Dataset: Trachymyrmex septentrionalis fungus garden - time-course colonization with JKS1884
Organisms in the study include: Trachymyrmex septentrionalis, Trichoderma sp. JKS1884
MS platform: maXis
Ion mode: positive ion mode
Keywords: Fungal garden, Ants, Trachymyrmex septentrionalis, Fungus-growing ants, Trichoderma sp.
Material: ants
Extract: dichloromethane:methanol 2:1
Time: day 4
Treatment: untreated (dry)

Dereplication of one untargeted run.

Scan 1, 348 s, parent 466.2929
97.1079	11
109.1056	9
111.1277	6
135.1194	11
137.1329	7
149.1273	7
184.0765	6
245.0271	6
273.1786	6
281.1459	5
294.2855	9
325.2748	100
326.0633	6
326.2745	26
Composition C22H45NO7P+; not identified further.
Assigned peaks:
- 137.1329 = C10H17+
- 184.0765 = C12H10NO+
- 325.2748 = C20H37O3+

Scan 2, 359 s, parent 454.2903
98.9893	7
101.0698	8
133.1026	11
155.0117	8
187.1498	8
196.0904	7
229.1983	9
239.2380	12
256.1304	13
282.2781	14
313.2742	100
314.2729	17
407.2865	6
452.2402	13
Lipid: LPE 16:0 (C21H44NO7P, [M+H]+).
Assigned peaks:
- 133.1026 = C10H13+
- 155.0117 = C3H8O5P+
- 187.1498 = C14H19+
- 239.2380 = C16H31O+
- 256.1304 = C9H23NO5P+
- 313.2742 = C19H37O3+

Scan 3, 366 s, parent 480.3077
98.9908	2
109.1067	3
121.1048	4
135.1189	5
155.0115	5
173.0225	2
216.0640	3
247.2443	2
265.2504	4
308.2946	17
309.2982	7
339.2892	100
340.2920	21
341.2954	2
Level 3: LPE 18:1 | C23H46NO7P | [M+H]+. The chain is known only by its carbons and double bonds.
Assigned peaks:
- 155.0115 = C3H8O5P+
- 308.2946 = C20H38NO+
- 339.2892 = C21H39O3+

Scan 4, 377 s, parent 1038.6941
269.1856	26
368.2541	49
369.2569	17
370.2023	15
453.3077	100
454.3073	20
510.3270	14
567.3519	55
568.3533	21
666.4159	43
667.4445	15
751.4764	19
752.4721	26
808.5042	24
Ion C50H92N11O12+, likely [M+H]+ of C50H91N11O12; structure open. Likely class: Polypeptides.
Possible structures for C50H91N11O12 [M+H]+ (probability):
- CCCCCCCC(=O)NC(C)(C)C(=O)NCC(=O)NC(C(=O)NC(C)(C)C(=O)NCC(=O)NCC(=O)NC(C(=O)NC(C)(C)C(=O)NCC(=O)NC(C(=O)NC(CO)CC(C)C)C(C)CC)C(C)C)C(C)C (0.48)
- other (0.52)

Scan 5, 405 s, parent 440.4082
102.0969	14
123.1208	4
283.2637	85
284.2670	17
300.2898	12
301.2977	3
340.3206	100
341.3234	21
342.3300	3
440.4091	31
Ion C27H54NO3+, likely [M+H]+ of C27H53NO3; structure open. Likely class: Fatty Acyls.
Assigned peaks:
- 283.2637 = C18H35O2+
- 300.2898 = C18H38NO2+
- 340.3206 = C21H42NO2+
- 440.4091 = C27H54NO3+ (precursor)
Possible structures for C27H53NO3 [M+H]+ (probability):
- CCCCCCCCCCCCCCCC(=O)OCCN1C(C)(C)CC(O)CC1(C)C (in silico) (0.21)
- other (0.79)

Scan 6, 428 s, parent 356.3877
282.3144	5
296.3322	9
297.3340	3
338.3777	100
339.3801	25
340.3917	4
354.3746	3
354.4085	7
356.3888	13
Ion C23H50NO+, likely [M+H]+ of C23H49NO; structure open.
Assigned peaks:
- 296.3322 = C20H42N+ (C3H8O lost)
- 338.3777 = C23H48N+ (H2O lost)
- 356.3888 = C23H50NO+ (precursor)

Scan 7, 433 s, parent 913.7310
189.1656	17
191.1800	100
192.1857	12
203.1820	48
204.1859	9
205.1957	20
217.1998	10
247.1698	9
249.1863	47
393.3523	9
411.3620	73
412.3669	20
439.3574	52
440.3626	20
Composition C60H97O6+; not identified further.
Assigned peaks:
- 189.1656 = C14H21+
- 191.1800 = C14H23+
- 205.1957 = C15H25+
- 247.1698 = C16H23O2+
- 249.1863 = C16H25O2+
- 393.3523 = C29H45+
- 411.3620 = C29H47O+
- 439.3574 = C30H47O2+

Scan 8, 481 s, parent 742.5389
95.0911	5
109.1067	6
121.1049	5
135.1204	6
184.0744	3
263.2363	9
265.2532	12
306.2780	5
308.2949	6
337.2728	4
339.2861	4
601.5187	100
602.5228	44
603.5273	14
Level 3: PE 36:3 | C41H76NO8P | [M+H]+. Sum composition; the individual chains are not resolved.
Assigned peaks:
- 265.2532 = C18H33O+
- 308.2949 = C20H38NO+
- 601.5187 = C39H69O4+

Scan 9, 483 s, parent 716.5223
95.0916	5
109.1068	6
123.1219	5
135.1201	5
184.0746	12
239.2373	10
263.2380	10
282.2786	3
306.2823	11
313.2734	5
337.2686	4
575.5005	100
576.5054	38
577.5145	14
Composition C39H75NO8P+; not identified further. Likely class: Glycerophospholipids.
Assigned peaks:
- 184.0746 = C5H15NO4P+
- 239.2373 = C16H31O+
- 263.2380 = C18H31O+
- 306.2823 = C20H36NO+
- 313.2734 = C19H37O3+

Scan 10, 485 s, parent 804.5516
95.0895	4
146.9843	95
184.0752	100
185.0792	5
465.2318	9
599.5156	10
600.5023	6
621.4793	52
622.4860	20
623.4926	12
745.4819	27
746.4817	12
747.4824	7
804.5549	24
Composition C44H80NNaO8P+; not identified further.
Assigned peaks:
- 146.9843 = C4H4O4P+
- 745.4819 = C41H71NaO8P+ (C3H9N lost)
- 746.4817 = C40H70NNaO8P+ (C4H10 lost)
- 804.5549 = C44H80NNaO8P+ (precursor)

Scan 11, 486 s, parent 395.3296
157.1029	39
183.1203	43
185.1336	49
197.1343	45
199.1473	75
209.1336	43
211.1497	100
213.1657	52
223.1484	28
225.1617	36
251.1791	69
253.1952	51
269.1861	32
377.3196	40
Composition C28H43O+; not identified further.
Assigned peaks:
- 157.1029 = C12H13+
- 185.1336 = C14H17+
- 197.1343 = C15H17+
- 209.1336 = C16H17+
- 211.1497 = C16H19+
- 213.1657 = C16H21+
- 223.1484 = C17H19+
- 251.1791 = C19H23+
- 253.1952 = C19H25+
- 377.3196 = C28H41+ (H2O lost)
Possible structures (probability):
- Cerevisterol, CC(C)C(C)C=CC(C)C1CCC2C3=CC(O)C4(O)CC(O)CCC4(C)C3CCC21C as [M+H-2H2O]+ (0.21)
- ergosta-5,7,22,24(28)-tetraen-3beta-ol, C=C(C=CC(C)C1CCC2C3=CC=C4CC(O)CCC4(C)C3CCC21C)C(C)C as [M+H]+ (0.14)
- 2beta,3beta,12alpha-trihydroxyergosta-7,22-diene, CC(C)C(C)C=CC(C)C1CCC2C3=CCC4CC(O)C(O)CC4(C)C3CC(O)C21C as [M+H-2H2O]+ (0.06)
- other (0.59)

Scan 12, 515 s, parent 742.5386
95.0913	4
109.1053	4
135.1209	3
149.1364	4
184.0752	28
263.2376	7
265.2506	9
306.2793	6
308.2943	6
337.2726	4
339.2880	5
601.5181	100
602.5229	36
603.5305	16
Composition C41H77NO8P+; not identified further.
Assigned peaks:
- 184.0752 = C5H15NO4P+
- 263.2376 = C18H31O+
- 306.2793 = C20H36NO+
- 308.2943 = C20H38NO+
- 601.5181 = C39H69O4+

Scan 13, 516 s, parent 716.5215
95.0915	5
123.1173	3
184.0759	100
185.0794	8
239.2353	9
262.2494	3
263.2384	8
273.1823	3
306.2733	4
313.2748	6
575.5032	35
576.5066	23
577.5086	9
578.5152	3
Composition C39H75NO8P+; not identified further.
Assigned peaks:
- 184.0759 = C12H10NO+
- 263.2384 = C18H31O+
- 313.2748 = C19H37O3+
- 575.5032 = C37H67O4+

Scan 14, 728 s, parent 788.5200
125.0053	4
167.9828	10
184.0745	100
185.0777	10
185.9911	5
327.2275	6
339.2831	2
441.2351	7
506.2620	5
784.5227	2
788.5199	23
Level 4: C45H75NO8P+.
Assigned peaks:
- 184.0745 = C5H15NO4P+
- 788.5199 = C45H75NO8P+ (precursor)
